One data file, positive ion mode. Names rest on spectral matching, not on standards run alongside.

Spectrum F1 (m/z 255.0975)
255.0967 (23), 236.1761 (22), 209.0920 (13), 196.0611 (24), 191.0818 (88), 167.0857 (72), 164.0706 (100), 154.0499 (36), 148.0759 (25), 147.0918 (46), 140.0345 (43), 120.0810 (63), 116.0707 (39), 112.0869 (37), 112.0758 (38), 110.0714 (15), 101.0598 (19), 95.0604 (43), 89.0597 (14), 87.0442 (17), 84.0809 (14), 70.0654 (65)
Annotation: Composition C11H15N2O5+; not identified further. (p = 1.00). RT = 1.3 min.
Fragment ions: 255.0967 precursor; 209.0920 C10H13N2O3+ (CH2O2 lost); 196.0611 C9H10NO4+ (C2H5NO lost); 191.0818 C10H11N2O2+ (CH2O2 + H2O lost); 164.0706 C9H10NO2+ (C2H5NO3 lost); 154.0499 C7H8NO3+; 148.0759 C9H10NO+; 147.0918 C9H11N2+; 140.0345 C6H6NO3+; 120.0810 C8H10N+; 116.0707 C5H10NO2+; 112.0758 C6H10NO+; 101.0598 C5H9O2+; 95.0604 C5H7N2+; 89.0597 C4H9O2+; 87.0442 C4H7O2+; 84.0809 C5H10N+; 70.0654 C4H8N+

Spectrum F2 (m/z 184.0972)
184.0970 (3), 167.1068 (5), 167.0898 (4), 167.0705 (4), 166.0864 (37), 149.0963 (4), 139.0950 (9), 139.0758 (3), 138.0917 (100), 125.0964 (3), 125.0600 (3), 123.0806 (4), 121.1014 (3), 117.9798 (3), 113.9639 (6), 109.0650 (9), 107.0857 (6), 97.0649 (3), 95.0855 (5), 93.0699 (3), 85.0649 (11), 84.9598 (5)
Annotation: Composition C9H14NO3+; not identified further. (p = 1.00). RT = 1.3 min.
Fragment ions: 184.0970 precursor; 166.0864 C9H12NO2+ (H2O lost); 138.0917 C8H12NO+ (CH2O2 lost); 123.0806 C8H11O+ (CH3NO2 lost); 109.0650 C7H9O+ (C2H5NO2 lost); 107.0857 C8H11+ (CH3NO3 lost); 95.0855 C7H11+ (C2H3NO3 lost); 85.0649 C5H9O+ (C4H5NO2 lost)

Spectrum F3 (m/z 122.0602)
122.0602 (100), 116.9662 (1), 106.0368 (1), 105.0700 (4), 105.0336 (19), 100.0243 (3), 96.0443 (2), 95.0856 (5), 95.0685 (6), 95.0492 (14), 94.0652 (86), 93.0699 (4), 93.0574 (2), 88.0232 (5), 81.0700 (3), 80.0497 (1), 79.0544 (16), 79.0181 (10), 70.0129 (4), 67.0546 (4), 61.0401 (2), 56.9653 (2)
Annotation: Composition C7H8NO+; not identified further. (p = 1.00). RT = 1.3 min.
Chance of each structure: Benzamide, NC(=O)c1ccccc1 as [M+H]+ 15%; Gabaculine, NC1C=CC=C(C(=O)O)C1 as [M+H-H2O]+ 7%; NC=C1C=CC=CC1=O as [M+H]+ 3%; 6-aminocyclohexa-1,3-diene-1-carboxylic acid, NC1CC=CC=C1C(=O)O as [M+H-H2O]+ 3%; none of these 72%
Fragment ions: 122.0602 precursor; 105.0336 C7H5O+ (NH3 lost); 95.0492 C6H7O+ (HCN lost); 94.0652 C6H8N+ (CO lost); 79.0544 C6H7+ (HNCO lost); 79.0181 C5H3O+ (C2H5N lost); 67.0546 C5H7+ (C2HNO lost)

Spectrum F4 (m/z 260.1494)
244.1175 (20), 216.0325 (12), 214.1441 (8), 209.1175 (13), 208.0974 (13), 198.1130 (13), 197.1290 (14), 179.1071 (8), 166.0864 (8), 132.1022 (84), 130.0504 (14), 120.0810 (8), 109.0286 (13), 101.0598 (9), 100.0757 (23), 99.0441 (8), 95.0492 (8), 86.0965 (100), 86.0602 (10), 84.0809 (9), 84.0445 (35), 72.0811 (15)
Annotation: Likely formula C12H21NO5 ([M+H]+, ion C12H22NO5+). Likely class: Carboxylic acids and derivatives. (p = 0.97). RT = 1.3 min.
Fragment ions: 244.1175 C11H18NO5+ (CH4 lost); 214.1441 C11H20NO3+ (CH2O2 lost); 208.0974 C11H14NO3+ (CH8O2 lost); 198.1130 C10H16NO3+ (C2H6O2 lost); 179.1071 C11H15O2+ (CH7NO3 lost); 166.0864 C9H12NO2+ (C3H10O3 lost); 132.1022 C6H14NO2+; 130.0504 C5H8NO3+; 120.0810 C8H10N+; 109.0286 C6H5O2+; 101.0598 C5H9O2+; 100.0757 C5H10NO+; 99.0441 C5H7O2+; 95.0492 C6H7O+; 86.0965 C5H12N+; 86.0602 C4H8NO+; 84.0809 C5H10N+; 84.0445 C4H6NO+; 72.0811 C4H10N+

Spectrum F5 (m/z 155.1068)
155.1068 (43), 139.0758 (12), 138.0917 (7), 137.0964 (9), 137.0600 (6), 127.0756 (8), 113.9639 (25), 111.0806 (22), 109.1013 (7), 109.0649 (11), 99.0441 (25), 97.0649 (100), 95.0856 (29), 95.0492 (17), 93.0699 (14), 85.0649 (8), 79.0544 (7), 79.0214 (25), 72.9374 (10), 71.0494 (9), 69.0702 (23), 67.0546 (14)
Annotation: Composition C9H15O2+; not identified further. (p = 1.00). RT = 1.3 min.
Fragment ions: 155.1068 precursor; 139.0758 C8H11O2+ (CH4 lost); 137.0964 C9H13O+ (H2O lost); 127.0756 C7H11O2+ (C2H4 lost); 111.0806 C7H11O+ (C2H4O lost); 109.1013 C8H13+ (CH2O2 lost); 109.0649 C7H9O+ (C2H6O lost); 99.0441 C5H7O2+ (C4H8 lost); 97.0649 C6H9O+ (C3H6O lost); 95.0856 C7H11+ (C2H4O2 lost); 95.0492 C6H7O+ (C3H8O lost); 93.0699 C7H9+ (C2H6O2 lost); 85.0649 C5H9O+ (C4H6O lost); 79.0544 C6H7+ (C3H8O2 lost); 71.0494 C4H7O+ (C5H8O lost); 69.0702 C5H9+ (C4H6O2 lost); 67.0546 C5H7+ (C4H8O2 lost)

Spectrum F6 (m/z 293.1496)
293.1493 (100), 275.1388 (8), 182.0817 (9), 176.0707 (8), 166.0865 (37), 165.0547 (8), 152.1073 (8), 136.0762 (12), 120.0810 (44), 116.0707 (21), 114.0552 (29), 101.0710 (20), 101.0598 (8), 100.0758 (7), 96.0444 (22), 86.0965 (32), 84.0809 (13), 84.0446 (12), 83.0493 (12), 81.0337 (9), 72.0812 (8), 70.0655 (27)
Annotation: Likely formula C15H20N2O4 ([M+H]+, ion C15H21N2O4+). (p = 0.81). RT = 1.3 min.
Fragment ions: 293.1493 precursor; 275.1388 C15H19N2O3+ (H2O lost); 182.0817 C9H12NO3+; 176.0707 C10H10NO2+; 166.0865 C9H12NO2+; 165.0547 C9H9O3+; 152.1073 C9H14NO+; 136.0762 C8H10NO+; 120.0810 C8H10N+; 116.0707 C5H10NO2+; 114.0552 C5H8NO2+; 101.0710 C4H9N2O+; 101.0598 C5H9O2+; 100.0758 C5H10NO+; 96.0444 C5H6NO+; 86.0965 C5H12N+; 84.0809 C5H10N+; 84.0446 C4H6NO+; 83.0493 C5H7O+; 81.0337 C5H5O+; 72.0812 C4H10N+; 70.0655 C4H8N+

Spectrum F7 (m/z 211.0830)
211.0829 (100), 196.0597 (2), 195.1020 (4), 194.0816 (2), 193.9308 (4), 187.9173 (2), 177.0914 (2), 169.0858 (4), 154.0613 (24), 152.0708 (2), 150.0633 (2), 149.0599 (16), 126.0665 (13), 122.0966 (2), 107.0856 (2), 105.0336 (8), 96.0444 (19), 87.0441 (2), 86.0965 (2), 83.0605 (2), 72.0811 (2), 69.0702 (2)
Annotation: Likely formula C8H10N4O3 ([M+H]+, ion C8H11N4O3+). (p = 0.97). RT = 1.4 min.
Chance of each structure for C8H10N4O3 [M+H]+: 1,3,7-trimethyluric acid, Cn1c(=O)c2c(nc(O)n2C)n(C)c1=O 41%; 1,7,9-trimethyl-3H-purine-2,6,8-trione, Cn1c(=O)[nH]c2c(c1=O)n(C)c(=O)n2C 12%; 1,3,9-trimethyluric acid, Cn1c(=O)c2[nH]c(=O)n(C)c2n(C)c1=O 10%; none of these 37%
Fragment ions: 211.0829 precursor; 169.0858 C7H11N3O2+•; 154.0613 C6H8N3O2+ (C2H3NO lost); 126.0665 C5H8N3O+ (C3H3NO2 lost); 96.0444 C5H6NO+; 87.0441 C4H7O2+; 83.0605 C4H7N2+; 69.0702 C5H9+

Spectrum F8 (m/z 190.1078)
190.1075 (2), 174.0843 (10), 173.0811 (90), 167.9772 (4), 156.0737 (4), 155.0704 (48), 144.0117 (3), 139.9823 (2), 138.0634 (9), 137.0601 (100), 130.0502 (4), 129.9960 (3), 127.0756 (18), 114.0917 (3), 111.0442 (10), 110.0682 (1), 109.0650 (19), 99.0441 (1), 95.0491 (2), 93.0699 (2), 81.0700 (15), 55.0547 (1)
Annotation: Likely formula C8H12O4 ([M+NH4]+, ion C8H16NO4+). (p = 0.96). RT = 1.4 min.
Fragment ions: 190.1075 precursor; 173.0811 C8H13O4+ (NH3 lost); 155.0704 C8H11O3+ (H2O + NH3 lost); 137.0601 C8H9O2+ (2 H2O + NH3 lost); 127.0756 C7H11O2+ (CH5NO2 lost); 111.0442 C6H7O2+ (C2H9NO2 lost); 109.0650 C7H9O+ (CH7NO3 lost); 81.0700 C6H9+

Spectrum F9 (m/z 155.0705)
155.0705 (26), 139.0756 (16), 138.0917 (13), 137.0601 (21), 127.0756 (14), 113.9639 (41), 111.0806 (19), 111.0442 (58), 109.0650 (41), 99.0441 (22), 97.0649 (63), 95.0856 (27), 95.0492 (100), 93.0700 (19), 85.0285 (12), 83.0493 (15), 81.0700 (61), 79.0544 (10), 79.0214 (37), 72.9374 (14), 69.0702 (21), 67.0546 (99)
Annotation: Composition C8H11O3+; not identified further. (p = 1.00) Co-elutes with F8, which gives this ion as a fragment: possibly formed in the source. RT = 1.4 min.
Fragment ions: 155.0705 precursor; 137.0601 C8H9O2+ (H2O lost); 127.0756 C7H11O2+ (CO lost); 111.0806 C7H11O+ (CO2 lost); 111.0442 C6H7O2+ (C2H4O lost); 109.0650 C7H9O+ (CH2O2 lost); 99.0441 C5H7O2+ (C3H4O lost); 97.0649 C6H9O+ (C2H2O2 lost); 95.0492 C6H7O+ (C2H4O2 lost); 93.0700 C7H9+ (CH2O3 lost); 85.0285 C4H5O2+ (C4H6O lost); 83.0493 C5H7O+ (C3H4O2 lost); 81.0700 C6H9+ (C2H2O3 lost); 79.0544 C6H7+ (C2H4O3 lost); 69.0702 C5H9+ (C3H2O3 lost); 67.0546 C5H7+ (C3H4O3 lost)

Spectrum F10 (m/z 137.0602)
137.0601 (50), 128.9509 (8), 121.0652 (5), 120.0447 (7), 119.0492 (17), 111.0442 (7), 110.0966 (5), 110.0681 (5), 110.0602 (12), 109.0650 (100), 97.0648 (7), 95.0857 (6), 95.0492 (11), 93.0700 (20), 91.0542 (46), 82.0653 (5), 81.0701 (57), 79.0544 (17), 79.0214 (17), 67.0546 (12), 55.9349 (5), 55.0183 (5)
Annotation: Composition C8H9O2+; not identified further. (p = 1.00). RT = 1.4 min.
Fragment ions: 137.0601 precursor; 119.0492 C8H7O+ (H2O lost); 111.0442 C6H7O2+ (C2H2 lost); 109.0650 C7H9O+ (CO lost); 95.0492 C6H7O+ (C2H2O lost); 93.0700 C7H9+ (CO2 lost); 91.0542 C7H7+ (CH2O2 lost); 81.0701 C6H9+ (C2O2 lost); 79.0544 C6H7+ (C2H2O2 lost); 67.0546 C5H7+ (C3H2O2 lost); 55.0183 C3H3O+ (C5H6O lost)

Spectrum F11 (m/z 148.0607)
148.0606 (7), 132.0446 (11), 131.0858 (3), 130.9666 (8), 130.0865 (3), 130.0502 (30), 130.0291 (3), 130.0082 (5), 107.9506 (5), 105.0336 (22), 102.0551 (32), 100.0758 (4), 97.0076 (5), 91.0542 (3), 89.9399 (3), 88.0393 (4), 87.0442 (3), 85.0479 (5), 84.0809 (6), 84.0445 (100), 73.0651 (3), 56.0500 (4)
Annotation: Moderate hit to glutamic acid, NC(CCC(=O)O)C(=O)O; C5H9NO4 as [M+H]+. The formula is firmer than the structure. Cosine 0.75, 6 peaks. RT = 1.4 min.
Fragment ions: 148.0606 precursor; 130.0502 C5H8NO3+ (H2O lost); 102.0551 C4H8NO2+ (CH2O2 lost); 88.0393 C3H6NO2+ (C2H4O2 lost); 84.0445 C4H6NO+ (CH2O2 + H2O lost); 56.0500 C3H6N+ (C2H4O4 lost)

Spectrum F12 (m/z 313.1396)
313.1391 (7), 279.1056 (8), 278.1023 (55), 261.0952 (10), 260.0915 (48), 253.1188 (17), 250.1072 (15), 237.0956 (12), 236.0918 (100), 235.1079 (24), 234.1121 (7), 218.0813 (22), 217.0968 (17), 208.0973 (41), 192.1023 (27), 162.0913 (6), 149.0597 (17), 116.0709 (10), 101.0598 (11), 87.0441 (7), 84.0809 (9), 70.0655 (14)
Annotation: Likely formula C14H20N2O6 ([M+H]+, ion C14H21N2O6+). (p = 0.82). RT = 1.4 min.
Fragment ions: 313.1391 precursor; 278.1023 C14H16NO5+ (H2O + NH3 lost); 260.0915 C14H14NO4+ (2 H2O + NH3 lost); 253.1188 C12H17N2O4+ (C2H4O2 lost); 250.1072 C13H16NO4+ (CH5NO2 lost); 236.0918 C12H14NO4+ (C2H7NO2 lost); 235.1079 C12H15N2O3+ (C2H6O3 lost); 234.1121 C13H16NO3+ (CH5NO3 lost); 218.0813 C12H12NO3+ (C2H9NO3 lost); 217.0968 C12H13N2O2+ (C2H8O4 lost); 208.0973 C11H14NO3+; 192.1023 C11H14NO2+; 162.0913 C10H12NO+; 149.0597 C9H9O2+; 116.0709 C5H10NO2+; 101.0598 C5H9O2+; 87.0441 C4H7O2+; 84.0809 C5H10N+; 70.0655 C4H8N+

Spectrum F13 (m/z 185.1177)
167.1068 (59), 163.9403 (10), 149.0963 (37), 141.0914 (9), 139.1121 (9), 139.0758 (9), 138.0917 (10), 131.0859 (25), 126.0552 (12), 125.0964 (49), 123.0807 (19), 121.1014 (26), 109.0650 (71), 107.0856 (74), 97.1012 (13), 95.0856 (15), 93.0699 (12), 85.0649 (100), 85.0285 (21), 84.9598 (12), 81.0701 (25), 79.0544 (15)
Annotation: Composition C10H17O3+; not identified further. (p = 0.99). RT = 1.4 min.
Fragment ions: 167.1068 C10H15O2+ (H2O lost); 149.0963 C10H13O+ (2 H2O lost); 141.0914 C8H13O2+ (C2H4O lost); 139.1121 C9H15O+ (CH2O2 lost); 139.0758 C8H11O2+ (C2H6O lost); 131.0859 C10H11+ (3 H2O lost); 125.0964 C8H13O+ (C2H4O2 lost); 123.0807 C8H11O+ (C2H6O2 lost); 121.1014 C9H13+ (CH2O2 + H2O lost); 109.0650 C7H9O+ (C3H8O2 lost); 107.0856 C8H11+ (C2H6O3 lost); 97.1012 C7H13+ (C3H4O3 lost); 95.0856 C7H11+ (C3H6O3 lost); 93.0699 C7H9+ (C3H8O3 lost); 85.0649 C5H9O+; 85.0285 C4H5O2+; 81.0701 C6H9+; 79.0544 C6H7+

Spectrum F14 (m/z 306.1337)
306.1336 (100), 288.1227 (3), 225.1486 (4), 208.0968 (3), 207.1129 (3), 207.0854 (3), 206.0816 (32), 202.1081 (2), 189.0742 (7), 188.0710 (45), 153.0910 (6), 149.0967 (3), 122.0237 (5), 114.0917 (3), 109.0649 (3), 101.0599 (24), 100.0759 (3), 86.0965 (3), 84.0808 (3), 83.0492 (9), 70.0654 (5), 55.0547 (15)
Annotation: Best ion formula, uncertain: C16H20NO5+. (p = 0.70). RT = 1.5 min.
Fragment ions: 306.1336 precursor; 288.1227 C16H18NO4+ (H2O lost); 208.0968 C11H14NO3+ (C5H6O2 lost); 206.0816 C11H12NO3+; 202.1081 C9H16NO4+; 188.0710 C11H10NO2+; 153.0910 C9H13O2+; 149.0967 C10H13O+; 122.0237 C6H4NO2+; 114.0917 C6H12NO+; 109.0649 C7H9O+; 101.0599 C5H9O2+; 100.0759 C5H10NO+; 86.0965 C5H12N+; 84.0808 C5H10N+; 83.0492 C5H7O+; 70.0654 C4H8N+; 55.0547 C4H7+

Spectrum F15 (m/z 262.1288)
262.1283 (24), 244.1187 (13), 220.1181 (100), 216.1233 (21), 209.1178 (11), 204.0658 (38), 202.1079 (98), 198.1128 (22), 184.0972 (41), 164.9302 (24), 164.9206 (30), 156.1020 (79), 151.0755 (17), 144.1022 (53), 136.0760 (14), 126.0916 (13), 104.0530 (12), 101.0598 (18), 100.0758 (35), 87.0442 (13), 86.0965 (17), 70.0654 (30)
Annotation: Likely formula C11H19NO6 ([M+H]+, ion C11H20NO6+). Likely class: Carboxylic acids and derivatives. (p = 0.95). RT = 1.5 min.
Fragment ions: 262.1283 precursor; 244.1187 C11H18NO5+ (H2O lost); 220.1181 C9H18NO5+ (C2H2O lost); 216.1233 C10H18NO4+ (CH2O2 lost); 202.1079 C9H16NO4+ (C2H4O2 lost); 198.1128 C10H16NO3+ (CH2O2 + H2O lost); 184.0972 C9H14NO3+ (C2H6O3 lost); 156.1020 C8H14NO2+; 151.0755 C9H11O2+; 144.1022 C7H14NO2+; 136.0760 C8H10NO+; 126.0916 C7H12NO+; 101.0598 C5H9O2+; 100.0758 C5H10NO+; 87.0442 C4H7O2+; 86.0965 C5H12N+; 70.0654 C4H8N+

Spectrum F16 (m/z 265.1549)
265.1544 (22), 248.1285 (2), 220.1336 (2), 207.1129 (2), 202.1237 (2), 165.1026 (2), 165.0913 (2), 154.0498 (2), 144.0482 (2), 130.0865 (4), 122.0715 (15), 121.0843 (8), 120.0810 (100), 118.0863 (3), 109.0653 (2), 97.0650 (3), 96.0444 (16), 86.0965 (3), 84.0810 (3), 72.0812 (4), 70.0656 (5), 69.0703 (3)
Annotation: [M+H]+ of C14H20N2O3. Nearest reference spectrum Phenylalanylvaline, OC(=O)C(NC(=O)C(N)Cc1ccccc1)C(C)C; the fit is partial, so an isomer is as likely. Class: Carboxylic acids and derivatives. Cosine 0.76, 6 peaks. RT = 1.5 min.
Fragment ions: 265.1544 precursor; 120.0810 C8H10N+; 118.0863 C5H12NO2+; 86.0965 C5H12N+; 84.0810 C5H10N+; 72.0812 C4H10N+; 70.0656 C4H8N+

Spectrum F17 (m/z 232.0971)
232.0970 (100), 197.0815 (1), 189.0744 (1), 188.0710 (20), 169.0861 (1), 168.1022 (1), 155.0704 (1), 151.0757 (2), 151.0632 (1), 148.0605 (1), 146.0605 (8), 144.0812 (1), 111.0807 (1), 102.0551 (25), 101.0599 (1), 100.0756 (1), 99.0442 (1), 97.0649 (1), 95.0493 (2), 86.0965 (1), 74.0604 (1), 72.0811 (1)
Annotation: Composition C13H14NO3+; not identified further. (p = 0.93). RT = 1.5 min.
Fragment ions: 232.0970 precursor; 188.0710 C11H10NO2+ (C2H4O lost); 151.0757 C9H11O2+ (C4H3NO lost); 146.0605 C9H8NO+ (C4H6O2 lost); 144.0812 C10H10N+ (C3H4O3 lost); 111.0807 C7H11O+; 102.0551 C4H8NO2+; 101.0599 C5H9O2+; 99.0442 C5H7O2+; 95.0493 C6H7O+; 74.0604 C3H8NO+

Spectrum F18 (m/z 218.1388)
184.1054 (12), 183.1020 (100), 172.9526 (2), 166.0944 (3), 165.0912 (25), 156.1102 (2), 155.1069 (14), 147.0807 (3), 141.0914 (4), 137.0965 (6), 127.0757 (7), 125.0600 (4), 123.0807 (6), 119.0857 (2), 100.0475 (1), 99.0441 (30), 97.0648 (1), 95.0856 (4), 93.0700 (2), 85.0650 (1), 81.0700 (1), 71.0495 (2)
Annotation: Likely formula C10H16O4 ([M+NH4]+, ion C10H20NO4+). (p = 0.99). RT = 1.6 min.
Chance of each structure for C10H16O4 [M+NH4]+: 6,9-dioxo-decanoic acid, CC(=O)CCC(=O)CCCCC(=O)O 18%; none of these 82%
Fragment ions: 183.1020 C10H15O3+ (H2O + NH3 lost); 165.0912 C10H13O2+ (2 H2O + NH3 lost); 155.1069 C9H15O2+ (CH5NO2 lost); 141.0914 C8H13O2+ (C2H7NO2 lost); 137.0965 C9H13O+ (CH7NO3 lost); 127.0757 C7H11O2+ (C3H9NO2 lost); 125.0600 C7H9O2+ (C3H11NO2 lost); 123.0807 C8H11O+ (C2H9NO3 lost); 99.0441 C5H7O2+

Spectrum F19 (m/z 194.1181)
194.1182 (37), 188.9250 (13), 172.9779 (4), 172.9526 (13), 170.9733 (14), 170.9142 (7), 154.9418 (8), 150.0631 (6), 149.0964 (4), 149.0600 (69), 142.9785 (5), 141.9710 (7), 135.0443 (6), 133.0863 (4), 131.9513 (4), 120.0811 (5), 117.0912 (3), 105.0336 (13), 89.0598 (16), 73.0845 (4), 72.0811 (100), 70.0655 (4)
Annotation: Likely formula C11H15NO2 ([M+H]+, ion C11H16NO2+). Likely class: Benzene and substituted derivatives. (p = 0.92). RT = 1.6 min.
Chance of each structure for C11H15NO2 [M+H]+: 2-(Dimethylamino)ethyl benzoate, CN(C)CCOC(=O)c1ccccc1 40%; none of these 60%
Fragment ions: 194.1182 precursor; 149.0964 C10H13O+ (CH3NO lost); 149.0600 C9H9O2+ (C2H7N lost); 135.0443 C8H7O2+ (C3H9N lost); 120.0811 C8H10N+ (C3H6O2 lost); 105.0336 C7H5O+ (C4H11NO lost); 72.0811 C4H10N+

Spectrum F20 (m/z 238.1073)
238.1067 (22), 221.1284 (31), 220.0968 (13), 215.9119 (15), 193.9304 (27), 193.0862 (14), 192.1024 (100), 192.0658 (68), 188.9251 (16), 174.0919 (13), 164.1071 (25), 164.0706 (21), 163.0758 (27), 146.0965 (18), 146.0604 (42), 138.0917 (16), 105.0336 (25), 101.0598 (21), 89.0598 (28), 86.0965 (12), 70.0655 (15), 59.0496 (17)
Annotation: Composition C12H16NO4+; not identified further. Possibly formed in the source. (p = 0.99). RT = 1.6 min.
Fragment ions: 238.1067 precursor; 220.0968 C12H14NO3+ (H2O lost); 193.0862 C11H13O3+ (CH3NO lost); 192.1024 C11H14NO2+ (CH2O2 lost); 192.0658 C10H10NO3+ (C2H6O lost); 174.0919 C11H12NO+ (CH2O2 + H2O lost); 164.1071 C10H14NO+ (C2H2O3 lost); 164.0706 C9H10NO2+ (C3H6O2 lost); 163.0758 C10H11O2+ (C2H5NO2 lost); 146.0965 C10H12N+ (C2H4O4 lost); 146.0604 C9H8NO+ (C3H8O3 lost); 138.0917 C8H12NO+; 105.0336 C7H5O+; 101.0598 C5H9O2+; 89.0598 C4H9O2+; 86.0965 C5H12N+; 70.0655 C4H8N+; 59.0496 C3H7O+

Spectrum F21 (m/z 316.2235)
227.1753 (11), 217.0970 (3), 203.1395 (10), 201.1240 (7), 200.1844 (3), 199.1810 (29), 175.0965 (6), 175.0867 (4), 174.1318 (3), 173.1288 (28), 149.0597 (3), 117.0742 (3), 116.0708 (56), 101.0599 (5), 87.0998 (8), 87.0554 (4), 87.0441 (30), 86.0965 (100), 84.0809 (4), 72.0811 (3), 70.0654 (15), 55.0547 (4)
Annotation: Likely formula C15H29N3O4 ([M+H]+, ion C15H30N3O4+). (p = 0.97). RT = 1.6 min.
Fragment ions: 227.1753 C12H23N2O2+ (C3H7NO2 lost); 203.1395 C9H19N2O3+; 201.1240 C9H17N2O3+; 199.1810 C11H23N2O+; 175.0965 C8H15O4+; 173.1288 C8H17N2O2+; 116.0708 C5H10NO2+; 101.0599 C5H9O2+; 87.0554 C3H7N2O+; 87.0441 C4H7O2+; 86.0965 C5H12N+; 70.0654 C4H8N+; 55.0547 C4H7+

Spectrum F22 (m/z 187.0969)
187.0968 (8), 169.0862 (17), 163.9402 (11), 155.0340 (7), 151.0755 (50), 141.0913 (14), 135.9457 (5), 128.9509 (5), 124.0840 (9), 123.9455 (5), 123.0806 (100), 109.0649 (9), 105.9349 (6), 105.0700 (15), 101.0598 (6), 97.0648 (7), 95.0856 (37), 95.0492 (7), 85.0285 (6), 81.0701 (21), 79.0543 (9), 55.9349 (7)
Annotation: Composition C9H15O4+; not identified further. (p = 1.00). RT = 1.7 min.
Fragment ions: 187.0968 precursor; 169.0862 C9H13O3+ (H2O lost); 151.0755 C9H11O2+ (2 H2O lost); 141.0913 C8H13O2+ (CH2O2 lost); 123.0806 C8H11O+ (CH2O2 + H2O lost); 109.0649 C7H9O+ (C2H6O3 lost); 105.0700 C8H9+ (CH6O4 lost); 101.0598 C5H9O2+ (C4H6O2 lost); 97.0648 C6H9O+ (C3H6O3 lost); 95.0856 C7H11+ (C2H4O4 lost); 95.0492 C6H7O+ (C3H8O3 lost); 85.0285 C4H5O2+; 81.0701 C6H9+; 79.0543 C6H7+

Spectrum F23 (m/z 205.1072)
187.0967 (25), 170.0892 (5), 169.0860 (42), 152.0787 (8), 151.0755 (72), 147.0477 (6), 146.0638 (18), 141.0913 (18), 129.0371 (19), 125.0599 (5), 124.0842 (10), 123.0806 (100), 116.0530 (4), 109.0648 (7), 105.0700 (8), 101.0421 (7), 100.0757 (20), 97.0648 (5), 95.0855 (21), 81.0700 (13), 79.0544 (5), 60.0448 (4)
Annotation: Likely formula C9H16O5 ([M+H]+, ion C9H17O5+). (p = 0.95). RT = 1.7 min.
Fragment ions: 187.0967 C9H15O4+ (H2O lost); 169.0860 C9H13O3+ (2 H2O lost); 151.0755 C9H11O2+ (3 H2O lost); 141.0913 C8H13O2+ (CH2O2 + H2O lost); 125.0599 C7H9O2+ (C2H8O3 lost); 123.0806 C8H11O+ (CH6O4 lost); 109.0648 C7H9O+ (C2H8O4 lost); 105.0700 C8H9+; 97.0648 C6H9O+; 95.0855 C7H11+; 81.0700 C6H9+; 79.0544 C6H7+

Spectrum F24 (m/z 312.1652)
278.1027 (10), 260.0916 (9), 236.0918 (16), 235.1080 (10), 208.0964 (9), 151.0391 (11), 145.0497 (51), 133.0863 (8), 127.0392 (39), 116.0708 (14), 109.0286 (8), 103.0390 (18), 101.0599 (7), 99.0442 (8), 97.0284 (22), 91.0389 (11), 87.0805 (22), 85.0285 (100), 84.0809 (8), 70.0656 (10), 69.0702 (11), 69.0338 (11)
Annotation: Likely formula C12H22O8 ([M+NH4]+, ion C12H26NO8+). (p = 0.96). RT = 1.7 min.
Fragment ions: 208.0964 C11H14NO3+; 151.0391 C8H7O3+; 145.0497 C6H9O4+; 133.0863 C6H13O3+; 127.0392 C6H7O3+; 109.0286 C6H5O2+; 103.0390 C4H7O3+; 101.0599 C5H9O2+; 99.0442 C5H7O2+; 97.0284 C5H5O2+; 91.0389 C3H7O3+; 87.0805 C5H11O+; 85.0285 C4H5O2+; 69.0702 C5H9+; 69.0338 C4H5O+

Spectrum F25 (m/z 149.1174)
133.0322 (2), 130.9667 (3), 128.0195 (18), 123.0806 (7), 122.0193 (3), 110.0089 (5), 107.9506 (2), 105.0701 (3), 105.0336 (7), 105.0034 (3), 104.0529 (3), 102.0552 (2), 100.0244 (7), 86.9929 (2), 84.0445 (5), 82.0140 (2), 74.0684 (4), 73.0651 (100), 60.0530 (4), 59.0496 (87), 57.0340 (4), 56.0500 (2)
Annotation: Likely formula C7H16O3 ([M+H]+, ion C7H17O3+). Likely class: Organooxygen compounds. (p = 0.99). RT = 1.7 min.
Fragment ions: 73.0651 C4H9O+ (C3H8O2 lost); 59.0496 C3H7O+ (C4H10O2 lost)

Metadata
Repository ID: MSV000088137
